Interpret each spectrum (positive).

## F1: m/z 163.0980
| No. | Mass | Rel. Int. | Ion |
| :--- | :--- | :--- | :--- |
| 1 | 54.0344 | 100 | C3H4N+ |
| 2 | 77.9134 | 11 |  |
| 3 | 81.0450 | 49 | C4H5N2+ (loss of C4H6N2) |
| 4 | 82.0528 | 37 |  |
| 5 | 95.0604 | 10 | C5H7N2+ (loss of C3H4N2) |
| 6 | 97.0760 | 7 | C5H9N2+ (loss of C3H2N2) |
| 7 | 98.0713 | 7 | C4H8N3+ (loss of C4H3N) |
| 8 | 105.0338 | 7 |  |
| 9 | 122.0715 | 80 | C6H8N3+ (loss of C2H3N) |
| 10 | 123.0793 | 32 | C6H9N3+• |
| 11 | 136.0872 | 60 | C7H10N3+ (loss of HCN) |
| 12 | 140.0818 | 17 |  |
| 13 | 163.0980 | 66 | precursor |
Annotation?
Ion formula C8H11N4+; adduct and structure open. Eluted at 540 s.

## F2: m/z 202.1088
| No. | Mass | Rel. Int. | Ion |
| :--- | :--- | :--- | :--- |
| 1 | 77.9038 | 8 |  |
| 2 | 77.9076 | 6 |  |
| 3 | 79.0293 | 7 | C4H3N2+ |
| 4 | 93.0450 | 8 | C5H5N2+ |
| 5 | 120.0557 | 19 | C6H6N3+ (loss of C4H6N2) |
| 6 | 121.0639 | 5 |  |
| 7 | 148.0324 | 4 |  |
| 8 | 161.0823 | 100 | C8H9N4+ (loss of C2H3N) |
| 9 | 179.0927 | 10 |  |
| 10 | 202.1088 | 15 | precursor |
Which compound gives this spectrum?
Ion formula C10H12N5+; adduct and structure open. Eluted at 550 s.

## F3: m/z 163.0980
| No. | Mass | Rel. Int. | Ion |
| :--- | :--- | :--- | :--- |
| 1 | 52.0462 | 5 |  |
| 2 | 54.0344 | 86 | C3H4N+ |
| 3 | 68.0496 | 5 | C4H6N+ (loss of C4H5N3) |
| 4 | 77.8960 | 6 |  |
| 5 | 77.9001 | 10 |  |
| 6 | 81.0408 | 7 |  |
| 7 | 81.0449 | 41 | C4H5N2+ (loss of C4H6N2) |
| 8 | 82.0528 | 28 |  |
| 9 | 97.0759 | 10 | C5H9N2+ (loss of C3H2N2) |
| 10 | 105.0332 | 7 |  |
| 11 | 122.0714 | 100 | C6H8N3+ (loss of C2H3N) |
| 12 | 123.0791 | 31 | C6H9N3+• |
| 13 | 136.0869 | 53 | C7H10N3+ (loss of HCN) |
| 14 | 140.0820 | 13 |  |
| 15 | 143.0669 | 5 |  |
| 16 | 163.0979 | 72 | precursor |
What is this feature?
Ion formula C8H11N4+; adduct and structure open. Eluted at 555 s.

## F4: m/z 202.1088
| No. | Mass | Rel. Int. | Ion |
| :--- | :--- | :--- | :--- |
| 1 | 76.0710 | 4 |  |
| 2 | 77.8821 | 12 |  |
| 3 | 79.0291 | 4 | C4H3N2+ |
| 4 | 93.0450 | 7 | C5H5N2+ |
| 5 | 120.0558 | 17 | C6H6N3+ (loss of C4H6N2) |
| 6 | 121.0638 | 5 |  |
| 7 | 161.0824 | 100 | C8H9N4+ (loss of C2H3N) |
| 8 | 179.0932 | 8 |  |
| 9 | 202.1087 | 15 | precursor |
What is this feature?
Ion formula C10H12N5+; adduct and structure open. Eluted at 580 s.

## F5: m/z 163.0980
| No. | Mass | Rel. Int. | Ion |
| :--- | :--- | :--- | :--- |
| 1 | 54.0344 | 84 | C3H4N+ |
| 2 | 59.0474 | 4 |  |
| 3 | 75.9415 | 4 |  |
| 4 | 77.8757 | 9 |  |
| 5 | 81.0450 | 44 | C4H5N2+ (loss of C4H6N2) |
| 6 | 82.0528 | 40 |  |
| 7 | 95.0608 | 9 | C5H7N2+ (loss of C3H4N2) |
| 8 | 97.0760 | 12 | C5H9N2+ (loss of C3H2N2) |
| 9 | 105.0337 | 9 |  |
| 10 | 122.0715 | 100 | C6H8N3+ (loss of C2H3N) |
| 11 | 123.0791 | 29 | C6H9N3+• |
| 12 | 131.9962 | 5 |  |
| 13 | 136.0870 | 43 | C7H10N3+ (loss of HCN) |
| 14 | 140.0818 | 26 |  |
| 15 | 163.0980 | 55 | precursor |
What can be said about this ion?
Ion formula C8H11N4+; adduct and structure open. Eluted at 586 s.

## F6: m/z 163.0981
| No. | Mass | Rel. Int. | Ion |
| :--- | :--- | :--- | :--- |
| 1 | 51.9093 | 5 |  |
| 2 | 54.0344 | 90 | C3H4N+ |
| 3 | 80.0369 | 4 |  |
| 4 | 81.0450 | 48 | C4H5N2+ (loss of C4H6N2) |
| 5 | 82.0527 | 39 |  |
| 6 | 95.0607 | 9 | C5H7N2+ (loss of C3H4N2) |
| 7 | 97.0762 | 8 | C5H9N2+ (loss of C3H2N2) |
| 8 | 98.0713 | 7 | C4H8N3+ (loss of C4H3N) |
| 9 | 105.0333 | 5 |  |
| 10 | 122.0715 | 100 | C6H8N3+ (loss of C2H3N) |
| 11 | 123.0793 | 42 | C6H9N3+• |
| 12 | 136.0871 | 60 | C7H10N3+ (loss of HCN) |
| 13 | 140.0821 | 24 |  |
| 14 | 163.0981 | 81 | precursor |
What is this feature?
Ion formula C8H11N4+; adduct and structure open. Eluted at 601 s.

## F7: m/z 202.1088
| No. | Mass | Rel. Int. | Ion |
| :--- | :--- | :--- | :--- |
| 1 | 71.0266 | 7 |  |
| 2 | 88.0585 | 6 |  |
| 3 | 92.8895 | 7 |  |
| 4 | 120.0557 | 14 | C6H6N3+ (loss of C4H6N2) |
| 5 | 130.8310 | 7 |  |
| 6 | 153.8462 | 7 |  |
| 7 | 161.0825 | 100 | C8H9N4+ (loss of C2H3N) |
| 8 | 202.1082 | 11 | precursor |
Annotation?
Ion formula C10H12N5+; adduct and structure open. Eluted at 611 s.

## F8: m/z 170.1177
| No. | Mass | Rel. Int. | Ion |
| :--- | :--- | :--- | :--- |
| 1 | 60.0449 | 7 | C2H6NO+ |
| 2 | 69.0702 | 6 | C5H9+ |
| 3 | 83.0857 | 12 | C6H11+ (loss of C3H5NO2) |
| 4 | 93.0701 | 4 | C7H9+ (loss of C2H7NO2) |
| 5 | 111.0806 | 100 | C7H11O+ (loss of C2H5NO) |
| 6 | 128.1071 | 30 | C7H14NO+ (loss of C2H2O) |
| 7 | 128.1434 | 9 |  |
| 8 | 170.1177 | 60 | precursor |
What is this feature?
Ion formula C9H16NO2+; adduct and structure open. Possibly formed in the source. Eluted at 612 s.

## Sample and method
Sample origin: Homo sapiens
Instrument: Q Exactive
Material: skin swab
Dataset: Pharm vs Control Skin study
Repository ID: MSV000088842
